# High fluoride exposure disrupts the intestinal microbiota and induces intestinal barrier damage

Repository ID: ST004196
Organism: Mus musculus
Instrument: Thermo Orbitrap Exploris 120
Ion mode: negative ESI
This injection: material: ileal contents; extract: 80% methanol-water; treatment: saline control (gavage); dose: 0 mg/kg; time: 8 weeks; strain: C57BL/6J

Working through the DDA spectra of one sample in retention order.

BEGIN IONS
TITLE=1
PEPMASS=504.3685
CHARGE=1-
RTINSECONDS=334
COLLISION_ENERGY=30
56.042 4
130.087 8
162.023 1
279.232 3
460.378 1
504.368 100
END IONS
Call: C30H50NO5-; most likely C30H51NO5 as [M-H]-. No structure assigned. Confidence 0.99.
Chance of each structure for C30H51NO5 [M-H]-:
leucinodeoxycholic acid, CC(C)CC(NC(=O)CCC(C)C1CCC2C3CCC4CC(O)CCC4(C)C3CC(O)C12C)C(=O)O: 6%
CC(CCC(=O)NCCCCCC(=O)O)C1CCC2C3C(O)CC4CC(O)CCC4(C)C3CCC12C: 5%
Leucine conjugated chenodeoxycholic acid, CC(C)CC(NC(=O)CCC(C)C1CCC2C3C(O)CC4CC(O)CCC4(C)C3CCC12C)C(=O)O: 4%
CC(C)CC(NC(=O)CCC(C)C1CCC2C3CC(O)C4CC(O)CCC4(C)C3CCC12C)C(=O)O (in silico): 3%
something else: 82%
Assigned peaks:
504.368: C30H50NO5- precursor
460.378: C29H50NO3-
279.232: C18H31O2-
130.087: C6H12NO2-

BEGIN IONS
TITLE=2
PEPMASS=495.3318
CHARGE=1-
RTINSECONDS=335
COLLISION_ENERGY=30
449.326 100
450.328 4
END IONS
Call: The ion is C28H47O7-. Confidence 0.97.
Assigned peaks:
449.326: C27H45O5-

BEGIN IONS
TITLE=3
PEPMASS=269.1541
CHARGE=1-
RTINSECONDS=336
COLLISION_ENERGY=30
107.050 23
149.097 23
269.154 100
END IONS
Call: C18H21O2-; most likely C18H22O2 as [M-H]-. No structure assigned. Confidence 1.00.
Assigned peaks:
269.154: C18H21O2- precursor
149.097: C10H13O-
107.050: C7H7O-

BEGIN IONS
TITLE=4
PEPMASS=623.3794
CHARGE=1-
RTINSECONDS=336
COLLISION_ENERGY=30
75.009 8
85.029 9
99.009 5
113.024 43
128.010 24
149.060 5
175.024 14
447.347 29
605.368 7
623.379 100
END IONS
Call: The ion is C34H55O10-. Confidence 0.98.
Assigned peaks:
623.379: C34H55O10- precursor
605.368: C34H53O9-
447.347: C28H47O4-
175.024: C6H7O6-
149.060: C9H9O2-
113.024: C5H5O3-
99.009: C4H3O3-
85.029: C4H5O2-
75.009: C2H3O3-

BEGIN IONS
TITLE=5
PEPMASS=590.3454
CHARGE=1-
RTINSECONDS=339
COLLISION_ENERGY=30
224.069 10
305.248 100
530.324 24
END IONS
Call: LPC 20:3, C28H52NO7P, [M+HCOO]-; lysophosphatidylcholine by its class-specific fragments.
Assigned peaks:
530.324: C27H49NO7P-
305.248: C20H33O2-
224.069: C7H15NO5P-

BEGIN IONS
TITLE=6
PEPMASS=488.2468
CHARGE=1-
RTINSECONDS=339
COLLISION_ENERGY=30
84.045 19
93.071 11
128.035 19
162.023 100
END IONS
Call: C27H38NO5S-; most likely C27H39NO5S as [M-H]-. No structure assigned. Confidence 0.96.
Chance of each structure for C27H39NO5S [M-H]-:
CCC=CCC=CCC=CCC=CCC=CCC=CC(CC(=O)O)SCC(NC(C)=O)C(=O)O (in silico): 15%
CCC=CCC=CCC=CCC=CCC=CC=CC(CCC(=O)O)SCC(NC(C)=O)C(=O)O (in silico): 3%
something else: 82%
Assigned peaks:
162.023: C5H8NO3S-
128.035: C5H6NO3-
93.071: C7H9-
84.045: C4H6NO-

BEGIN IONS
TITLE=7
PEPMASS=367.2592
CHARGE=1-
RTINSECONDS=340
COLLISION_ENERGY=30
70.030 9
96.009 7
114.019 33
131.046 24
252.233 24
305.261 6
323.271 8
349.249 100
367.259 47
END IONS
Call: The ion is C20H35N2O4-. Confidence 1.00.
Assigned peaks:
367.259: C20H35N2O4- precursor
349.249: C20H33N2O3-
252.233: C16H30NO-
131.046: C4H7N2O3-
114.019: C4H4NO3-
96.009: C4H2NO2-
70.030: C3H4NO-

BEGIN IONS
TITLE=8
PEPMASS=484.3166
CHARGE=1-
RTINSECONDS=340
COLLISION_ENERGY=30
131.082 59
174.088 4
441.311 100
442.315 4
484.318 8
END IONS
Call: Best ion formula, uncertain: C28H42N3O4-. Confidence 0.57.
Assigned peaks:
484.318: C28H42N3O4- precursor
441.311: C27H41N2O3-
174.088: C6H12N3O3-
131.082: C5H11N2O2-

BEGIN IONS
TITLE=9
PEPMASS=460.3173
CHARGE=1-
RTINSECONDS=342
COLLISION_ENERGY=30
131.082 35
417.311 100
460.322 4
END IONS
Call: C26H42N3O4-; most likely C26H43N3O4 as [M-H]-. No structure assigned. Confidence 0.99.
Assigned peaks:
460.322: C26H42N3O4- precursor
417.311: C25H41N2O3-
131.082: C5H11N2O2-

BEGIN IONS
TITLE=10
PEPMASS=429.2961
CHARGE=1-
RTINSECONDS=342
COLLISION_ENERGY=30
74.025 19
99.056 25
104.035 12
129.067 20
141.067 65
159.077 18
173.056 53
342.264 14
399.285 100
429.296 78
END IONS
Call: C22H41N2O6-; most likely C22H42N2O6 as [M-H]-. No structure assigned. Class: Carboxylic acids and derivatives. Confidence 1.00.
Chance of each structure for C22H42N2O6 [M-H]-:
N-3-hydroxy-13-methyl-hexadecanoyl glycyl-serine, CC(C)CCCCCCCCCCCC(O)CC(=O)NCC(=O)NC(CO)C(=O)O: 24%
CCCCCCCCCCCCCCC(O)CC(=O)NCC(=O)NC(CO)C(=O)O (in silico): 8%
something else: 68%
Assigned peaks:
429.296: C22H41N2O6- precursor
399.285: C21H39N2O5-
342.264: C19H36NO4-
173.056: C6H9N2O4-
159.077: C6H11N2O3-
141.067: C6H9N2O2-
129.067: C5H9N2O2-
104.035: C3H6NO3-
99.056: C4H7N2O-
74.025: C2H4NO2-

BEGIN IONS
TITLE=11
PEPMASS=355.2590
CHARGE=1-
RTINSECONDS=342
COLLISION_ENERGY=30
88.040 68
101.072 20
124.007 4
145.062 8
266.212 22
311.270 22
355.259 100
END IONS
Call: The ion is C19H35N2O4-. Class: Carboxylic acids and derivatives. Confidence 0.99.
Assigned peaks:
355.259: C19H35N2O4- precursor
311.270: C18H35N2O2-
266.212: C16H28NO2-
145.062: C5H9N2O3-
101.072: C4H9N2O-
88.040: C3H6NO2-

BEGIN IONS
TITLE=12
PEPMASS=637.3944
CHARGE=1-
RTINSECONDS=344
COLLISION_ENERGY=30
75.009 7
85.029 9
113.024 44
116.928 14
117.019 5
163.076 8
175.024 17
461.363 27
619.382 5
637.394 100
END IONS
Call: The ion is C35H57O10-. Confidence 1.00.
Assigned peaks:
637.394: C35H57O10- precursor
461.363: C29H49O4-
175.024: C6H7O6-
163.076: C10H11O2-
117.019: C4H5O4-
113.024: C5H5O3-
85.029: C4H5O2-
75.009: C2H3O3-
